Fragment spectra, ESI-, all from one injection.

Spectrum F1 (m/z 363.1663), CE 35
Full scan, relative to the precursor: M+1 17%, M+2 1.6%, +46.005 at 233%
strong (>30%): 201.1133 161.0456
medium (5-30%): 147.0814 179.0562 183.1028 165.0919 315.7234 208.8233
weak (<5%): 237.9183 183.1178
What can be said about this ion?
Main product ions: 201.1133 C10H17O4-, 161.0456 C6H9O5-, 147.0814 C10H11O-. Ion formula C16H27O9-; adduct and structure open. Estimated probability 0.99. Elutes at 1893 s.

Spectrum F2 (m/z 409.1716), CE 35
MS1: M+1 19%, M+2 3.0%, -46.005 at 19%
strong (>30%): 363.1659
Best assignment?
Tentative composition C17H29O11-. Estimated probability 0.66. Elutes at 1836 s.

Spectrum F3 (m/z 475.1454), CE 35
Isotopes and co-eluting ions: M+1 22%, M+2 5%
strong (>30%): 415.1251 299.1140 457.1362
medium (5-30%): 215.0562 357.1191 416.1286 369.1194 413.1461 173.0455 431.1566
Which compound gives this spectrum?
Assigned ions: 457.1362 C20H25O12-, 415.1251 C18H23O11-, 299.1140 C14H19O7-, 215.0562 C9H11O6-. Ion formula C20H27O13-; adduct and structure open. Estimated probability 0.99. Elutes at 1897 s.

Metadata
Listed for the study as a whole: Petroselinum crispum, blank sample
Instrument: LTQ-FT (Thermo Fisher Scientific)
Run details: cultivar: Paramount; treatment: greenhouse grown, 15N labeled; tissue: shoot; organism: Petroselinum crispum
Project: LC-MS analysis of parsley
Accession: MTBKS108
